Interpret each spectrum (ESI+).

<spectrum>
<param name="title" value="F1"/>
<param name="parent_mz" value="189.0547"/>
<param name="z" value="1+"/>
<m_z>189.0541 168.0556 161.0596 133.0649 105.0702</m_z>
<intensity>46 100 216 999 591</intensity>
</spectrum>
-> Ion formula C11H9O3+; adduct and structure open. Confidence 1.00. Observed at 2.0 min.
Peak assignments: 189.0541 C11H9O3+ (precursor); 161.0596 C10H9O2+ loss of CO; 133.0649 C9H9O+ loss of C2O2; 105.0702 C8H9+ loss of C3O3

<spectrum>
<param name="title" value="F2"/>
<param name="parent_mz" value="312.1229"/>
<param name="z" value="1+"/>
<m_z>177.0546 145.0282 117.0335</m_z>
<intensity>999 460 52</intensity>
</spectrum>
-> Ion formula C18H18NO4+; adduct and structure open. Confidence 1.00. Observed at 2.7 min.
Peak assignments: 177.0546 C10H9O3+ loss of C8H9NO; 145.0282 C9H5O2+ loss of C9H13NO2; 117.0335 C8H5O+ loss of C10H13NO3

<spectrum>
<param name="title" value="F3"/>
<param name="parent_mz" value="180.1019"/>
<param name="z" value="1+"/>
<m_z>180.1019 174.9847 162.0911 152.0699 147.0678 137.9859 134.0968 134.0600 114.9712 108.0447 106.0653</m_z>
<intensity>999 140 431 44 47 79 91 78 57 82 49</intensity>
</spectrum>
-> Ion C10H14NO2+, likely [M+H]+ of C10H13NO2; structure open. Confidence 0.93. Observed at 2.5 min.
Peak assignments: 180.1019 C10H14NO2+ (precursor); 162.0911 C10H12NO+ loss of H2O; 152.0699 C8H10NO2+ loss of C2H4; 147.0678 C9H9NO+•; 134.0968 C9H12N+ loss of CH2O2; 134.0600 C8H8NO+ loss of C2H6O; 108.0447 C6H6NO+ loss of C4H8O; 106.0653 C7H8N+ loss of C3H6O2

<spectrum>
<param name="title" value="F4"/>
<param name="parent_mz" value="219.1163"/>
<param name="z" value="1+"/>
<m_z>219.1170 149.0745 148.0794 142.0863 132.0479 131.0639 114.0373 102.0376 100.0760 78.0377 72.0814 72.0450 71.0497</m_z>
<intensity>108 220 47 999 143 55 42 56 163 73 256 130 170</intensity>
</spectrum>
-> Ion C9H19N2O2S+, likely [M+H]+ of C9H18N2O2S; structure open. Likely class: Carboxylic acids and derivatives. Confidence 0.98. Observed at 2.8 min.
Peak assignments: 219.1170 C9H19N2O2S+ (precursor); 149.0745 C5H13N2OS+ loss of C4H6O; 148.0794 C6H14NOS+ loss of C3H5NO; 142.0863 C7H12NO2+ loss of C2H7NS; 132.0479 C5H10NOS+ loss of C4H9NO; 131.0639 C5H11N2S+ loss of C4H8O2; 114.0373 C5H8NS+ loss of C4H11NO2; 102.0376 C4H8NS+ loss of C5H11NO2; 100.0760 C5H10NO+ loss of C4H9NOS; 78.0377 C2H8NS+ loss of C7H11NO2; 72.0814 C4H10N+ loss of C5H9NO2S; 72.0450 C3H6NO+ loss of C6H13NOS; 71.0497 C4H7O+ loss of C5H12N2OS
Ranked candidates for C9H18N2O2S [M+H]+: CC(C)C(=O)NCCC(=O)NCCS (in silico), p=16%; N-[3-oxo-3-(2-sulfanylethylamino)propyl]butanamide, CCCC(=O)NCCC(=O)NCCS, p=8%; not listed, p=76%

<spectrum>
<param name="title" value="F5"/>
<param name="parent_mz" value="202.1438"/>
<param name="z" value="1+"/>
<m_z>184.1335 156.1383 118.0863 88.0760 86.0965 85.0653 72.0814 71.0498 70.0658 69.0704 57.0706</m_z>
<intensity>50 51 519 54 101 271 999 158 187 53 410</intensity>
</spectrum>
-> Ion C10H20NO3+, likely [M+H]+ of C10H19NO3; structure open. Confidence 0.96. Observed at 2.5 min.
Peak assignments: 184.1335 C10H18NO2+ loss of H2O; 156.1383 C9H18NO+ loss of CH2O2; 118.0863 C5H12NO2+ loss of C5H8O; 88.0760 C4H10NO+ loss of C6H10O2; 86.0965 C5H12N+ loss of C5H8O3; 85.0653 C5H9O+ loss of C5H11NO2; 72.0814 C4H10N+ loss of C6H10O3; 71.0498 C4H7O+ loss of C6H13NO2; 70.0658 C4H8N+ loss of C6H12O3; 69.0704 C5H9+ loss of C5H11NO3; 57.0706 C4H9+ loss of C6H11NO3
Ranked candidates for C10H19NO3 [M+H]+: 3-methyl-2-(2-methylbutanoylamino)butanoic acid, CCC(C)C(=O)NC(C(=O)O)C(C)C (in silico), p=7%; CC(C)CC(=O)NC(C(=O)O)C(C)C, p=4%; not listed, p=89%

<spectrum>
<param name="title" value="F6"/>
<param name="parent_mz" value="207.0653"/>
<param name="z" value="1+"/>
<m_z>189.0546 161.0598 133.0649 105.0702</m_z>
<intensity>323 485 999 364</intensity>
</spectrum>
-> Ion formula C11H11O4+; adduct and structure open. Confidence 1.00. Observed at 2.1 min.
Peak assignments: 189.0546 C11H9O3+ loss of H2O; 161.0598 C10H9O2+ loss of CH2O2; 133.0649 C9H9O+ loss of C2H2O3; 105.0702 C8H9+ loss of C3H2O4

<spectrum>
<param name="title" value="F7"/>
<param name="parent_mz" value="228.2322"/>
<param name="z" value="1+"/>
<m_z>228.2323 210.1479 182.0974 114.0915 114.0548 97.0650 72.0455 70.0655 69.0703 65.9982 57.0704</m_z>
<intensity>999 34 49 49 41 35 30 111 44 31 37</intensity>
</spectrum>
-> Ion C14H30NO+, likely [M+H]+ of C14H29NO; structure open. Confidence 0.95. Observed at 2.4 min.
Peak assignments: 228.2323 C14H30NO+ (precursor); 114.0915 C6H12NO+ loss of C8H18; 97.0650 C6H9O+ loss of C8H21N; 70.0655 C4H8N+ loss of C10H22O; 69.0703 C5H9+ loss of C9H21NO; 57.0704 C4H9+ loss of C10H21NO
Ranked candidates for C14H29NO [M+H]+: Tetradecanamide, CCCCCCCCCCCCCC(N)=O, p=47%; N,4-dimethyl-2-(2-methylpropyl)-2-propan-2-ylpentanamide, CNC(=O)C(CC(C)C)(CC(C)C)C(C)C, p=3%; not listed, p=50%

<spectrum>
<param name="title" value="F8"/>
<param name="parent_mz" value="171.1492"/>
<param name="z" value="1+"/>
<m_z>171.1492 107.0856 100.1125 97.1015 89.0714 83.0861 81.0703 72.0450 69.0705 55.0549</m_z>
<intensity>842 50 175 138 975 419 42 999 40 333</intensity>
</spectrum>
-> Ion C9H19N2O+, likely [M+H]+ of C9H18N2O; structure open. Confidence 0.91. Observed at 2.8 min.
Peak assignments: 171.1492 C9H19N2O+ (precursor); 107.0856 C8H11+ loss of CH8N2O; 100.1125 C6H14N+ loss of C3H5NO; 97.1015 C7H13+ loss of C2H6N2O; 89.0714 C3H9N2O+ loss of C6H10; 83.0861 C6H11+ loss of C3H8N2O; 81.0703 C6H9+ loss of C3H10N2O; 72.0450 C3H6NO+ loss of C6H13N; 69.0705 C5H9+ loss of C4H10N2O; 55.0549 C4H7+ loss of C5H12N2O
Ranked candidates for C9H18N2O [M+H]+: 3-Cyclohexyl-1,1-dimethylurea, CN(C)C(=O)NC1CCCCC1, p=49%; not listed, p=51%

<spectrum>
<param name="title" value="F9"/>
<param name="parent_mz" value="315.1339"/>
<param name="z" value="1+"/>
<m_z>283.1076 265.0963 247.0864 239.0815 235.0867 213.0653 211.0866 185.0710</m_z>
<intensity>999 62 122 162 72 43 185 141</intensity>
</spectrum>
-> Ion C17H19N2O4+, likely [M+H]+ of C17H18N2O4; structure open. Likely class: Harmala alkaloids. Confidence 0.99. Observed at 2.1 min.
Peak assignments: 283.1076 C16H15N2O3+ loss of CH4O; 247.0864 C16H11N2O+ loss of CH8O3; 239.0815 C14H11N2O2+ loss of C3H8O2; 235.0867 C15H11N2O+ loss of C2H8O3; 213.0653 C12H9N2O2+ loss of C5H10O2; 211.0866 C13H11N2O+ loss of C4H8O3; 185.0710 C11H9N2O+ loss of C6H10O3
Ranked candidates for C17H18N2O4 [M+H]+: COC(CC(=O)c1nccc2c1[nH]c1ccccc12)C(O)CO (in silico), p=18%; not listed, p=82%

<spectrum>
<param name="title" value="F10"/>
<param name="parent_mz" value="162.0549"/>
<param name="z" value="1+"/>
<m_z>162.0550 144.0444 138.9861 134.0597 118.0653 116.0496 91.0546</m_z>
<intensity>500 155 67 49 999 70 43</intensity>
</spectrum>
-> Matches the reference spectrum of Indole-3-carboxylic acid. Formula C9H7NO2, ion [M+H]+, structure O=C(O)c1c[nH]c2ccccc12. Observed at 2.4 min.
Peak assignments: 162.0550 C9H8NO2+ (precursor); 144.0444 C9H6NO+ loss of H2O; 134.0597 C8H8NO+ loss of CO; 118.0653 C8H8N+ loss of CO2; 116.0496 C8H6N+ loss of CH2O2; 91.0546 C7H7+ loss of C2HNO2

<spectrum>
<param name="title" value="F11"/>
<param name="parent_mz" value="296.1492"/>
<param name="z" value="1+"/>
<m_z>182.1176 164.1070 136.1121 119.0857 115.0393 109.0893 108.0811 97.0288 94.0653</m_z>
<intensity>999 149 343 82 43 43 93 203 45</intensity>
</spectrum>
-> Ion formula C15H22NO5+; adduct and structure open. Confidence 0.99. Observed at 2.5 min.
Peak assignments: 182.1176 C10H16NO2+ loss of C5H6O3; 164.1070 C10H14NO+ loss of C5H8O4; 136.1121 C9H14N+ loss of C6H8O5; 119.0857 C9H11+ loss of C6H11NO5; 115.0393 C5H7O3+ loss of C10H15NO2; 108.0811 C7H10N+ loss of C8H12O5; 97.0288 C5H5O2+ loss of C10H17NO3; 94.0653 C6H8N+

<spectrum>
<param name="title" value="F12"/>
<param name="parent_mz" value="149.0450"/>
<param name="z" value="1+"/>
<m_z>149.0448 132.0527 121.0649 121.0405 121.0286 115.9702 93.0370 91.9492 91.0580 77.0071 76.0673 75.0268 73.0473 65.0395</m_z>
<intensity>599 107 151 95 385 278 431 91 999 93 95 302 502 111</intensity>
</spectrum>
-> Not annotated. Observed at 2.3 min.

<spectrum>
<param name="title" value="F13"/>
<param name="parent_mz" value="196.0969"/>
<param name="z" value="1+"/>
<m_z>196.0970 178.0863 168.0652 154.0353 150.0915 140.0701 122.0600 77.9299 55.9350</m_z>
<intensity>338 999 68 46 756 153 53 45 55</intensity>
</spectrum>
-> Ion formula C10H14NO3+; adduct and structure open. Confidence 1.00. Observed at 2.2 min.
Peak assignments: 196.0970 C10H14NO3+ (precursor); 178.0863 C10H12NO2+ loss of H2O; 168.0652 C8H10NO3+ loss of C2H4; 150.0915 C9H12NO+ loss of CH2O2; 140.0701 C7H10NO2+ loss of C3H4O; 122.0600 C7H8NO+ loss of C3H6O2

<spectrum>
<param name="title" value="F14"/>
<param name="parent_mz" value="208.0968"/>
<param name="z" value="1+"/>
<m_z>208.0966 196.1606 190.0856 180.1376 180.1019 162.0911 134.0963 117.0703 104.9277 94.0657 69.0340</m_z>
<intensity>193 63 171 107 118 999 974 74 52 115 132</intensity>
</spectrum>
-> Ion formula C11H14NO3+; adduct and structure open. Confidence 0.99. Observed at 2.4 min.
Peak assignments: 208.0966 C11H14NO3+ (precursor); 190.0856 C11H12NO2+ loss of H2O; 180.1019 C10H14NO2+ loss of CO; 162.0911 C10H12NO+ loss of CH2O2; 134.0963 C9H12N+ loss of C2H2O3; 117.0703 C9H9+ loss of C2H5NO3; 94.0657 C6H8N+ loss of C5H6O3; 69.0340 C4H5O+ loss of C7H9NO2
Ranked candidates for C11H13NO3 [M+H]+: CC(C)C1C(=O)OCc2ccc(C=O)n21, p=15%; not listed, p=85%

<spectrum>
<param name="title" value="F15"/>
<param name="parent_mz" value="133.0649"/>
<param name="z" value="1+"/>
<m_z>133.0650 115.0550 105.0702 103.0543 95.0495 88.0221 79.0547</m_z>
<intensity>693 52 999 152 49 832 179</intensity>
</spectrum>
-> Ion formula C9H9O+; adduct and structure open. Confidence 1.00. Observed at 2.2 min.
Peak assignments: 133.0650 C9H9O+ (precursor); 115.0550 C9H7+ loss of H2O; 105.0702 C8H9+ loss of CO; 103.0543 C8H7+ loss of CH2O; 95.0495 C6H7O+ loss of C3H2; 79.0547 C6H7+ loss of C3H2O

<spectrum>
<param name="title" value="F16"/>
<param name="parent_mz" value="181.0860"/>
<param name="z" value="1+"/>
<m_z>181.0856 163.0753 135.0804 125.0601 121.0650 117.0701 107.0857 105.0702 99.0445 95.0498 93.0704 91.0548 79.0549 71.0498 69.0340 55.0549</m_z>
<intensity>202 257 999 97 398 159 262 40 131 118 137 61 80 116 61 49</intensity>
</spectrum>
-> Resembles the [M+H]+ spectrum of Terrein (CCCC1CC(=O)C(=O)C1=O, m/z 155.0703); the precursor differs by +C2H2. Ion C10H13O3+, neutral C10H12O3. Treat the relationship as a lead only. Observed at 2.8 min.
Peak assignments: 181.0856 C10H13O3+ (precursor); 163.0753 C10H11O2+ loss of H2O; 135.0804 C9H11O+ loss of CH2O2; 121.0650 C8H9O+ loss of C2H4O2; 117.0701 C9H9+ loss of CH2O2 + H2O; 107.0857 C8H11+ loss of C2H2O3; 105.0702 C8H9+ loss of C2H4O3; 95.0498 C6H7O+ loss of C4H6O2; 93.0704 C7H9+ loss of C3H4O3; 91.0548 C7H7+ loss of C3H6O3; 79.0549 C6H7+ loss of C4H6O3; 71.0498 C4H7O+ loss of C6H6O2; 69.0340 C4H5O+ loss of C6H8O2; 55.0549 C4H7+ loss of C6H6O3

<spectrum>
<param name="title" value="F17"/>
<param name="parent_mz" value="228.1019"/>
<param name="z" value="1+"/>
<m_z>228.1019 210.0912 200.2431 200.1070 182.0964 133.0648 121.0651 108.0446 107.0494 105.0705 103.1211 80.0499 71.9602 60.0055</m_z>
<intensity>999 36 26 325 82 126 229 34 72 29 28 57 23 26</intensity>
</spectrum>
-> Ion formula C14H14NO2+; adduct and structure open. Confidence 0.99. Observed at 2.8 min.
Peak assignments: 228.1019 C14H14NO2+ (precursor); 210.0912 C14H12NO+ loss of H2O; 200.1070 C13H14NO+ loss of CO; 182.0964 C13H12N+ loss of CH2O2; 133.0648 C9H9O+ loss of C5H5NO; 121.0651 C8H9O+ loss of C6H5NO; 108.0446 C6H6NO+ loss of C8H8O; 107.0494 C7H7O+ loss of C7H7NO; 105.0705 C8H9+ loss of C6H5NO2; 80.0499 C5H6N+ loss of C9H8O2

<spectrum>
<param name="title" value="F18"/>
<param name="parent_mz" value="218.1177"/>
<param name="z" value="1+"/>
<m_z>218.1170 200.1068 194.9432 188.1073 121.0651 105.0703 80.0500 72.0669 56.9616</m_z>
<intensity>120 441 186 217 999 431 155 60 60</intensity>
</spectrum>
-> Ion C13H16NO2+, likely [M+H]+ of C13H15NO2; structure open. Confidence 0.88. Observed at 2.9 min.
Peak assignments: 218.1170 C13H16NO2+ (precursor); 200.1068 C13H14NO+ loss of H2O; 188.1073 C12H14NO+ loss of CH2O; 121.0651 C8H9O+ loss of C5H7NO; 105.0703 C8H9+ loss of C5H7NO2; 80.0500 C5H6N+ loss of C8H10O2
Ranked candidates for C13H15NO2 [M+H]+: OCc1cccn1CCc1ccc(O)cc1 (in silico), p=14%; [4-[[3-(hydroxymethyl)pyrrol-1-yl]methyl]phenyl]methanol, OCc1ccc(Cn2ccc(CO)c2)cc1, p=5%; not listed, p=81%

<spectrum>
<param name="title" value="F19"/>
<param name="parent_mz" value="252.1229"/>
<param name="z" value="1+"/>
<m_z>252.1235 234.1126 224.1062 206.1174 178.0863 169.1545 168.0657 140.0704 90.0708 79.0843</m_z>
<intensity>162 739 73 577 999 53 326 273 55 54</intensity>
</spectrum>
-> Ion formula C13H18NO4+; adduct and structure open. Confidence 1.00. Observed at 2.8 min.
Peak assignments: 252.1235 C13H18NO4+ (precursor); 234.1126 C13H16NO3+ loss of H2O; 206.1174 C12H16NO2+ loss of CH2O2; 178.0863 C10H12NO2+ loss of C3H6O2; 168.0657 C8H10NO3+ loss of C5H8O; 140.0704 C7H10NO2+ loss of C6H8O2

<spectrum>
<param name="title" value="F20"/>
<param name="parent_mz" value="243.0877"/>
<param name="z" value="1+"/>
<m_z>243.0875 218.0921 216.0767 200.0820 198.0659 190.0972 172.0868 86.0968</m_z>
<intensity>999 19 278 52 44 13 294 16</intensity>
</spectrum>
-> C12H10N4O2, seen as [M+H]+. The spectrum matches lumichrome, Cc1cc2nc3nc(O)nc(O)c3nc2cc1C (MSI level 2). Observed at 2.7 min.
Peak assignments: 243.0875 C12H11N4O2+ (precursor); 216.0767 C11H10N3O2+ loss of HCN; 200.0820 C11H10N3O+ loss of HNCO; 198.0659 C11H8N3O+ loss of CH3NO; 172.0868 C10H10N3+ loss of C2HNO2

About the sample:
Organisms in the study include: Botrytis cinerea, Bacillus subtilis
MS platform: Q Exactive HF
Preparation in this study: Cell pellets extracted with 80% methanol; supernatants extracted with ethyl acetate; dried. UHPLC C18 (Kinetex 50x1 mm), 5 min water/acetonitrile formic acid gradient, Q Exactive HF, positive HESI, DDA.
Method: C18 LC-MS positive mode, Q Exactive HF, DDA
Dataset: Botrytis-Bacillus - Interaction
